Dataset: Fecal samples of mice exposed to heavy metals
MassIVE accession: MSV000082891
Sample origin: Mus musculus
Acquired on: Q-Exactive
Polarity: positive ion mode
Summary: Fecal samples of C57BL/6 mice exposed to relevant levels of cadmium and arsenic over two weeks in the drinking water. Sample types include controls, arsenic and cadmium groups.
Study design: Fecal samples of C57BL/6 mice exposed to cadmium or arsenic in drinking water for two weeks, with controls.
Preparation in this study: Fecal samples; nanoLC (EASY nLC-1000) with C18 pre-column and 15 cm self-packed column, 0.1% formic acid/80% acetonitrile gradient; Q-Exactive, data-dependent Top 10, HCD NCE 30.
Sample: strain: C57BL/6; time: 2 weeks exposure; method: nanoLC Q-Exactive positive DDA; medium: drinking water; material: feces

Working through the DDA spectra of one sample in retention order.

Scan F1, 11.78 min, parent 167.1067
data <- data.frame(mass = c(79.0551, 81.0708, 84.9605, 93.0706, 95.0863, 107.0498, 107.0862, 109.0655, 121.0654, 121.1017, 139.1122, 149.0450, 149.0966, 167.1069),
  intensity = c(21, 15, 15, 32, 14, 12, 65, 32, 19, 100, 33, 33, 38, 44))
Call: The ion is C10H15O2+.

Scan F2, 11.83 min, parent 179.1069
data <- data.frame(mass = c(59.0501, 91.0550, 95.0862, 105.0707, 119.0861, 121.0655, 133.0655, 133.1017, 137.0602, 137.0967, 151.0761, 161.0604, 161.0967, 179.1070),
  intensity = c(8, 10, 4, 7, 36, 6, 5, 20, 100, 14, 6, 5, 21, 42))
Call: The ion is C11H15O2+.

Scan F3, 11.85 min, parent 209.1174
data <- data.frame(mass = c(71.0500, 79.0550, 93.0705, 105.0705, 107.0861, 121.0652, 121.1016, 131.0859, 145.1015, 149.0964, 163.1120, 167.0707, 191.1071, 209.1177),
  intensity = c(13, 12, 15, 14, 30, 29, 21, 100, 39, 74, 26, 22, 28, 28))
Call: The ion is C12H17O3+.

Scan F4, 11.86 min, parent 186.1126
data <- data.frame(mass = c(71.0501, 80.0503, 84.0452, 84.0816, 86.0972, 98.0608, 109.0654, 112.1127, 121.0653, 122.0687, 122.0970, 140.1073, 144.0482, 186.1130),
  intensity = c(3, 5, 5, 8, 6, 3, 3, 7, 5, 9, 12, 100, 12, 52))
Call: The ion is C9H16NO3+.

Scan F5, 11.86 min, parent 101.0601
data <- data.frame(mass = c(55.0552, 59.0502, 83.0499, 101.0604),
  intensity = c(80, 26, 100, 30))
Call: The ion is C5H9O2+. Class: Lactones.

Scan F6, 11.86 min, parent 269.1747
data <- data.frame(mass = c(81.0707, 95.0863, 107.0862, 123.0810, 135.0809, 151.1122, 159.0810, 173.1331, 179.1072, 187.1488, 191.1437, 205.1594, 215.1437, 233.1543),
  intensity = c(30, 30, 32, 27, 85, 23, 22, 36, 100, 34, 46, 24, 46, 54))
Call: The ion is C15H25O4+.

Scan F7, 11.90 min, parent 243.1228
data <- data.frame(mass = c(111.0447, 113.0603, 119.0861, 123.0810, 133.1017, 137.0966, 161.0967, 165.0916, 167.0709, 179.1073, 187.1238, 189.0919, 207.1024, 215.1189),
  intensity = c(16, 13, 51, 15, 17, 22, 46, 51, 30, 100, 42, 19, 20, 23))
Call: C12H19O5+; most likely C12H18O5 as [M+H]+. No structure assigned.

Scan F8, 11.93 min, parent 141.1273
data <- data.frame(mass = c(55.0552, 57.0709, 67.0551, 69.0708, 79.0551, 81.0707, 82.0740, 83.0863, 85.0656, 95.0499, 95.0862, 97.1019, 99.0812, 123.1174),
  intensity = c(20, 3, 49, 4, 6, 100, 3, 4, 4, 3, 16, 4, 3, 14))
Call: The ion is C9H17O+. Class: Organooxygen compounds.

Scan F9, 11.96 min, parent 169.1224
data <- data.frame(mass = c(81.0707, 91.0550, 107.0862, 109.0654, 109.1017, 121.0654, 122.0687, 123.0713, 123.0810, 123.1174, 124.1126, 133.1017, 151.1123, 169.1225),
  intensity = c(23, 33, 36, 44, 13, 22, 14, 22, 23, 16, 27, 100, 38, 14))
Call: The ion is C10H17O2+.

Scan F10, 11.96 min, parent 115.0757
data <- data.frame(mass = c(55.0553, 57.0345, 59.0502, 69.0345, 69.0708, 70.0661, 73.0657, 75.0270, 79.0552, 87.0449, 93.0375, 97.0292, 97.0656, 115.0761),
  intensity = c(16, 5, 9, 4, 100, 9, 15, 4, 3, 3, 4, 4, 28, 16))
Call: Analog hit: Mevalolactone | CC1(O)CCOC(=O)C1 | [M+H]+ | delta -15.9949 | -O. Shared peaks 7, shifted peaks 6. Likely C6H10O2, observed as [M+H]+. Suggests one oxygen fewer (a deoxy form). The formula is firmer than the structure.

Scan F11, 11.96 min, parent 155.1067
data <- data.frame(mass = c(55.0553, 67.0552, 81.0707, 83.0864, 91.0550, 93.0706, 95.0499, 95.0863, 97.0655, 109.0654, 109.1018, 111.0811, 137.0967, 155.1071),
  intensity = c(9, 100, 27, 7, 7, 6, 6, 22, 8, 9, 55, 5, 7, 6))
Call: The ion is C9H15O2+.

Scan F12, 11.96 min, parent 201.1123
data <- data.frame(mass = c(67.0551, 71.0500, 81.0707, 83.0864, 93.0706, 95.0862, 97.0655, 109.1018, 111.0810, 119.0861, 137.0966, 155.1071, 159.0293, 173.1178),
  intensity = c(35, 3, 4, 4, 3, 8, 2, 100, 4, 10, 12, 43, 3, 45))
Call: The ion is C10H17O4+.

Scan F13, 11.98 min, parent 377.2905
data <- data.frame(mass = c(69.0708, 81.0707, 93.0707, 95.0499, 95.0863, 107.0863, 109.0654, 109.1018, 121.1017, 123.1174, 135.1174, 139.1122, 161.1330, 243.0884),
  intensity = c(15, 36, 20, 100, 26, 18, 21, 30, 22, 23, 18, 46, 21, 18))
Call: The ion is C20H41O6+. Another ion of the same compound would help confirm this.

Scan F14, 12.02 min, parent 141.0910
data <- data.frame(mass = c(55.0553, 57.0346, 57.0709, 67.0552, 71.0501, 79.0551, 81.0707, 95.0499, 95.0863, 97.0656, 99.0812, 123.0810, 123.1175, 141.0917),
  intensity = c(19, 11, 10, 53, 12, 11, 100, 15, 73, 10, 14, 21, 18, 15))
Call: C8H13O2+; most likely C8H12O2 as [M+H]+. No structure assigned.

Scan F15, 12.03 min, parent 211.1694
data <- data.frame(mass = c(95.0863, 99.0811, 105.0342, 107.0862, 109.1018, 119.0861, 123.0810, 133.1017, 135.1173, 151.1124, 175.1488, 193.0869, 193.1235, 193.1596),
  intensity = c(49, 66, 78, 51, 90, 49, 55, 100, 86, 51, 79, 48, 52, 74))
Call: C13H23O2+; most likely C13H22O2 as [M+H]+. No structure assigned.

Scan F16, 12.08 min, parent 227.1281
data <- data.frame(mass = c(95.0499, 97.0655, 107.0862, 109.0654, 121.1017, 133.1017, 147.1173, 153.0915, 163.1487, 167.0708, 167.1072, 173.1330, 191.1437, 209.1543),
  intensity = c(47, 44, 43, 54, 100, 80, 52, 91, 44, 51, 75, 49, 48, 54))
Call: The ion is C12H19O4+.

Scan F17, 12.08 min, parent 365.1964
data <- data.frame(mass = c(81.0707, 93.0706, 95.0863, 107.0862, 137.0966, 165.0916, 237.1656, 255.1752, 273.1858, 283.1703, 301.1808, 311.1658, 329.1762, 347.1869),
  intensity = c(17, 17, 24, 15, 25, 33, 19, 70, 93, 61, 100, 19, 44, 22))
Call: The ion is C20H29O6+.

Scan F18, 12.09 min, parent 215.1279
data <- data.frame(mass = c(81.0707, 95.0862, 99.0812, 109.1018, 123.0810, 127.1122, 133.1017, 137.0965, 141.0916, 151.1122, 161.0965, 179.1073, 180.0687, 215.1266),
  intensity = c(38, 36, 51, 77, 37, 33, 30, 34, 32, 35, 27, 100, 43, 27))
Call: The ion is C11H19O4+.

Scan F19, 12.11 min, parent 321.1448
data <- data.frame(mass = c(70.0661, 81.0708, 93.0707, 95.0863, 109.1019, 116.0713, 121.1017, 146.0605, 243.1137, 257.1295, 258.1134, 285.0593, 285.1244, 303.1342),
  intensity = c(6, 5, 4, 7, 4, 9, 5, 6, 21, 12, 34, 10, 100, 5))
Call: C16H21N2O5+; most likely C16H20N2O5 as [M+H]+. No structure assigned.

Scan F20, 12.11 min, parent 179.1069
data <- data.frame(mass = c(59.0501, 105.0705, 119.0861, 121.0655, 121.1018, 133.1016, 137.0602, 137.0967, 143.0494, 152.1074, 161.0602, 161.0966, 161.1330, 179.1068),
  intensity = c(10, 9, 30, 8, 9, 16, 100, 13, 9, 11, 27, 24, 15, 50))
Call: The ion is C11H15O2+.

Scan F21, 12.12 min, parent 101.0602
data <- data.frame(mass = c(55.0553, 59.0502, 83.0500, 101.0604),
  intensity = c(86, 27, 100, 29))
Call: C5H9O2+; most likely C5H8O2 as [M+H]+. No structure assigned. Class: Lactones.
Ranked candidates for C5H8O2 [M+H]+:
- 5-valerolactone, O=C1CCCCO1 0.24
- pent-2-enoic acid, CCC=CC(=O)O 0.09
- 4-ethyloxetan-2-one, CCC1CC(=O)O1 0.05
- none of these 0.62

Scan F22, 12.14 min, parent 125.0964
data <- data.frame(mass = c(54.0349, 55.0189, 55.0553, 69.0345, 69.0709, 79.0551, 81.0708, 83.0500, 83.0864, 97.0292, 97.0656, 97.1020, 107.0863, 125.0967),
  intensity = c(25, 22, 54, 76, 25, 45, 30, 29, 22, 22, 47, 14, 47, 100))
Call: The ion is C8H13O+.

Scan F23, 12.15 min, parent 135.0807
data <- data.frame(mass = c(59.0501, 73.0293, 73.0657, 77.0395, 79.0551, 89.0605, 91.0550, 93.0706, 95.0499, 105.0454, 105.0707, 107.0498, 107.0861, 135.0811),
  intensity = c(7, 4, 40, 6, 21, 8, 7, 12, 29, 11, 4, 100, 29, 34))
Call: The ion is C9H11O+.

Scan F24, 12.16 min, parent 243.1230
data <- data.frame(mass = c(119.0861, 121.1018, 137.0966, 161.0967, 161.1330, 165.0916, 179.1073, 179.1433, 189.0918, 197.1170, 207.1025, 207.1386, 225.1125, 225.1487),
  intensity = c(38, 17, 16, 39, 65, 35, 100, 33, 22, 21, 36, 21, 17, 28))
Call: The ion is C12H19O5+.

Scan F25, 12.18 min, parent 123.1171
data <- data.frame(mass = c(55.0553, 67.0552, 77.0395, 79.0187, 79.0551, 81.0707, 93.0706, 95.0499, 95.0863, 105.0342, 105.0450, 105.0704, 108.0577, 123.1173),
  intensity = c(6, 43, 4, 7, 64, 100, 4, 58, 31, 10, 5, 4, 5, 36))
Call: The ion is C9H15+. Possibly formed in the source.

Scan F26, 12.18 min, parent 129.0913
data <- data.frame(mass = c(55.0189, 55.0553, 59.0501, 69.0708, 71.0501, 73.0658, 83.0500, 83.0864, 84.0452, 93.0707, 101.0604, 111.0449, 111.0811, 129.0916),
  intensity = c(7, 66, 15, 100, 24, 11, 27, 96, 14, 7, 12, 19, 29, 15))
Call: C7H13O2+; most likely C7H12O2 as [M+H]+. No structure assigned.

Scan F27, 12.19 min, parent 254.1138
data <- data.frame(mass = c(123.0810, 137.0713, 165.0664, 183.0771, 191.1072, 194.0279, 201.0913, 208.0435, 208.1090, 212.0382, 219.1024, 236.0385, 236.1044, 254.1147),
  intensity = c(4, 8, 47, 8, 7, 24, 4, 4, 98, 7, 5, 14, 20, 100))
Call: Best ion formula, uncertain: C11H16N3O4+.
Ranked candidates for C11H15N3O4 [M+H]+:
- Cc1nc(=O)[nH]c(C)c1CC(=O)NC(C)C(=O)O 0.22
- none of these 0.78

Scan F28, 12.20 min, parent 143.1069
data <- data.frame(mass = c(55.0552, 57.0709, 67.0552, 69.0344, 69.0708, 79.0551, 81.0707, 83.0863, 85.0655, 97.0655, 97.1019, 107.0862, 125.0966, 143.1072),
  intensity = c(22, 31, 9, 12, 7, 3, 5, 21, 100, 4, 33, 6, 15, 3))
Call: The ion is C8H15O2+.

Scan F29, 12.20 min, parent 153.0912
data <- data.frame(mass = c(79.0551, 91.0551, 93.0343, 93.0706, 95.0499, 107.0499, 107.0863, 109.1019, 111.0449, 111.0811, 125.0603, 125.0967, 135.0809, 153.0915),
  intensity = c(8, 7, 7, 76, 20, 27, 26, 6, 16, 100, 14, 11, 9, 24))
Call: The ion is C9H13O2+.

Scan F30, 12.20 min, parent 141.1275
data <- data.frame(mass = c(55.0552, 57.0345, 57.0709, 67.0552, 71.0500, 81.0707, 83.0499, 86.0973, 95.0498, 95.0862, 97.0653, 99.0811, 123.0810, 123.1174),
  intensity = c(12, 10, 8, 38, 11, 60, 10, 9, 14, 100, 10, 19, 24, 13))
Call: C9H17O+; most likely C9H16O as [M+H]+. No structure assigned.
